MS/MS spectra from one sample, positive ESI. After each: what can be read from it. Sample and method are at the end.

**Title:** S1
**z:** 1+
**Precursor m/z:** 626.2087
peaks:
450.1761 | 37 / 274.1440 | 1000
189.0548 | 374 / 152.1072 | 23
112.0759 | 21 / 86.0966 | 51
Composition C28H36NO15+; not identified further. Energy setting: 40.
Annotated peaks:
  m/z 274.1440 C16H20NO3+
  m/z 189.0548 C11H9O3+
  m/z 86.0966 C5H12N+

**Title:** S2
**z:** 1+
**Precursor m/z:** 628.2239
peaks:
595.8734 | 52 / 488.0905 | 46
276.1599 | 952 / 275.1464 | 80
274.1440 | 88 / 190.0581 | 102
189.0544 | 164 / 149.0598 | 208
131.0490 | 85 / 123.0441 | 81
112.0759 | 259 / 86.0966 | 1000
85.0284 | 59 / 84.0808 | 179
Composition C28H38NO15+; not identified further. Energy setting: 50.
Annotated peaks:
  m/z 276.1599 C16H22NO3+
  m/z 274.1440 C16H20NO3+
  m/z 189.0544 C11H9O3+
  m/z 149.0598 C9H9O2+
  m/z 131.0490 C9H7O+
  m/z 123.0441 C7H7O2+
  m/z 112.0759 C6H10NO+
  m/z 86.0966 C5H12N+
  m/z 85.0284 C4H5O2+
  m/z 84.0808 C5H10N+

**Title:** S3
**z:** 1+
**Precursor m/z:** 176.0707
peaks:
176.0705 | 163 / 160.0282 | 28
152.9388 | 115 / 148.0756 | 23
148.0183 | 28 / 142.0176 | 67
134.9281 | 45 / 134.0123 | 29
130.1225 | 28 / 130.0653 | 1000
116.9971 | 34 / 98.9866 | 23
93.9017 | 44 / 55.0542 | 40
Composition C10H10NO2+; not identified further. Possibly formed in the source. Energy setting: 30.
Annotated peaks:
  m/z 176.0705 C10H10NO2+ precursor
  m/z 130.0653 C9H8N+ (CH2O2 lost)

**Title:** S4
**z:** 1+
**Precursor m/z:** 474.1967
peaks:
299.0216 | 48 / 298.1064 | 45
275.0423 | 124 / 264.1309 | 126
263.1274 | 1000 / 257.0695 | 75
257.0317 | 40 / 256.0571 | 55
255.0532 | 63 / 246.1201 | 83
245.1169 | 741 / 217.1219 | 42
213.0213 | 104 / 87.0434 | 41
Likely formula C21H28O11 ([M+NH4]+, ion C21H32NO11+). Energy setting: 30.
Annotated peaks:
  m/z 263.1274 C15H19O4+
  m/z 245.1169 C15H17O3+
  m/z 217.1219 C14H17O2+
  m/z 87.0434 C4H7O2+

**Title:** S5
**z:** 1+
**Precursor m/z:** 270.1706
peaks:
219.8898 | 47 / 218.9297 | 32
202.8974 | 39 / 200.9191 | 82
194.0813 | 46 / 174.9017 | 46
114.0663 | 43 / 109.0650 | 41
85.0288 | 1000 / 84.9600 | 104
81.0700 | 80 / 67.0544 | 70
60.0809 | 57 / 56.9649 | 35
Composition C14H24NO4+; not identified further. Likely class: Fatty Acyls. Energy setting: 40.
Annotated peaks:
  m/z 109.0650 C7H9O+
  m/z 85.0288 C4H5O2+
  m/z 81.0700 C6H9+
  m/z 67.0544 C5H7+
  m/z 60.0809 C3H10N+

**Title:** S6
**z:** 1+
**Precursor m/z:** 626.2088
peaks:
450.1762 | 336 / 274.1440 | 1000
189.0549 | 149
Composition C28H36NO15+; not identified further. Energy setting: 30.
Annotated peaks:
  m/z 450.1762 C22H28NO9+
  m/z 274.1440 C16H20NO3+
  m/z 189.0549 C11H9O3+

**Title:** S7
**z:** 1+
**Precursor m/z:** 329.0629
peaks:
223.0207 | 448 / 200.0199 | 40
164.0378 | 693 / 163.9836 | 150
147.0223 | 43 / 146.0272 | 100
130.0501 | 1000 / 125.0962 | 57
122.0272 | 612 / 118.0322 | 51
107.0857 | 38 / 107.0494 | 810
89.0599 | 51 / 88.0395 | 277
Likely formula C13H16N2O4S2 ([M+H]+, ion C13H17N2O4S2+). Likely class: Carboxylic acids and derivatives. Energy setting: 20.
Annotated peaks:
  m/z 223.0207 C6H11N2O3S2+
  m/z 164.0378 C5H10NO3S+
  m/z 163.9836 C4H6NO2S2+
  m/z 146.0272 C5H8NO2S+
  m/z 130.0501 C5H8NO3+
  m/z 125.0962 C8H13O+
  m/z 122.0272 C3H8NO2S+
  m/z 118.0322 C4H8NOS+
  m/z 107.0494 C7H7O+
  m/z 89.0599 C4H9O2+
  m/z 88.0395 C3H6NO2+

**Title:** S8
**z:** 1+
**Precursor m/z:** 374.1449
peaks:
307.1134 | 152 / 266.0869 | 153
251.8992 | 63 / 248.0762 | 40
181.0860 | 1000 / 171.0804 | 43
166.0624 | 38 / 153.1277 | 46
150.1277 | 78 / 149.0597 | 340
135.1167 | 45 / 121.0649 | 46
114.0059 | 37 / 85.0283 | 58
Likely formula C16H20O9 ([M+NH4]+, ion C16H24NO9+). Likely class: Organooxygen compounds. Energy setting: 30.
Annotated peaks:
  m/z 266.0869 C9H16NO8+
  m/z 181.0860 C10H13O3+
  m/z 171.0804 C12H11O+
  m/z 153.1277 C10H17O+
  m/z 150.1277 C10H16N+
  m/z 149.0597 C9H9O2+
  m/z 135.1167 C10H15+
  m/z 121.0649 C8H9O+
  m/z 85.0283 C4H5O2+
Possible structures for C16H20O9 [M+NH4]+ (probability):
  CC=Cc1cc(OC)c(OC2OC(C(=O)O)C(O)C(O)C2O)cc1O (in silico) 10%
  not listed 90%

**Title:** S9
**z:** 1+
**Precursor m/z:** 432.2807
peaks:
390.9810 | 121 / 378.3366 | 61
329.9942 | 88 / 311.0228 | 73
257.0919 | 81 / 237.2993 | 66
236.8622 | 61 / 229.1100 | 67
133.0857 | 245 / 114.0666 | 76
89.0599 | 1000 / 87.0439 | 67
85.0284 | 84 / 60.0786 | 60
Composition C18H42NO10+; not identified further. Energy setting: 40.
Annotated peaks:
  m/z 133.0857 C6H13O3+
  m/z 89.0599 C4H9O2+
  m/z 87.0439 C4H7O2+
  m/z 85.0284 C4H5O2+

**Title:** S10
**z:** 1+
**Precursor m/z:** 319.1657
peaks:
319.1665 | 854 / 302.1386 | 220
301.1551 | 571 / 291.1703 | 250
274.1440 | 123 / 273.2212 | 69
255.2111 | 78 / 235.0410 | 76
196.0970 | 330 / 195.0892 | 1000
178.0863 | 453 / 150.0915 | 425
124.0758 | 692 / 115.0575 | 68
Composition C17H23N2O4+; not identified further. Energy setting: 30.
Annotated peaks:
  m/z 319.1665 C17H23N2O4+ precursor
  m/z 302.1386 C17H20NO4+ (NH3 lost)
  m/z 301.1551 C17H21N2O3+ (H2O lost)
  m/z 291.1703 C16H23N2O3+ (CO lost)
  m/z 274.1440 C16H20NO3+ (CH3NO lost)
  m/z 196.0970 C10H14NO3+
  m/z 195.0892 C10H13NO3+•
  m/z 178.0863 C10H12NO2+
  m/z 150.0915 C9H12NO+
  m/z 124.0758 C7H10NO+

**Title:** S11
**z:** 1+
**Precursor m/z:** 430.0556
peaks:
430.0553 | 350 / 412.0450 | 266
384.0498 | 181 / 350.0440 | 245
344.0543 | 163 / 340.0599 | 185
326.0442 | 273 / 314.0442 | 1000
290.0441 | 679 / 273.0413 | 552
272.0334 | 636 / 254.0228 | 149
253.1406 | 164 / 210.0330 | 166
The ion is best explained as C15H16N3O10S+. Energy setting: 20.
Annotated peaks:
  m/z 430.0553 C15H16N3O10S+ precursor
  m/z 412.0450 C15H14N3O9S+ (H2O lost)
  m/z 384.0498 C14H14N3O8S+ (CH2O2 lost)
  m/z 350.0440 C14H12N3O6S+ (CH4O4 lost)
  m/z 344.0543 C12H14N3O7S+ (C3H2O3 lost)
  m/z 340.0599 C13H14N3O6S+ (C2H2O4 lost)
  m/z 326.0442 C12H12N3O6S+
  m/z 314.0442 C11H12N3O6S+
  m/z 290.0441 C9H12N3O6S+
  m/z 273.0413 C9H11N3O5S+•
  m/z 272.0334 C9H10N3O5S+
  m/z 254.0228 C9H8N3O4S+
  m/z 210.0330 C8H8N3O2S+

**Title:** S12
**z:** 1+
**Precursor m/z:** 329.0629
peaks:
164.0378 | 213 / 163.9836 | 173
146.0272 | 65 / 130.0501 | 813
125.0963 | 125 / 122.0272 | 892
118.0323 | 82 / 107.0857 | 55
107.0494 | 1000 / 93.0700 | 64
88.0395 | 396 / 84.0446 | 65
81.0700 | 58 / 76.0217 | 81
Likely formula C13H16N2O4S2 ([M+H]+, ion C13H17N2O4S2+). Energy setting: 30.
Annotated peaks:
  m/z 164.0378 C5H10NO3S+
  m/z 163.9836 C4H6NO2S2+
  m/z 146.0272 C5H8NO2S+
  m/z 130.0501 C5H8NO3+
  m/z 125.0963 C8H13O+
  m/z 122.0272 C3H8NO2S+
  m/z 118.0323 C4H8NOS+
  m/z 107.0857 C8H11+
  m/z 107.0494 C7H7O+
  m/z 93.0700 C7H9+
  m/z 88.0395 C3H6NO2+
  m/z 84.0446 C4H6NO+
  m/z 81.0700 C6H9+
  m/z 76.0217 C2H6NS+

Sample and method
Species named by the depositors: Homo sapiens
Title: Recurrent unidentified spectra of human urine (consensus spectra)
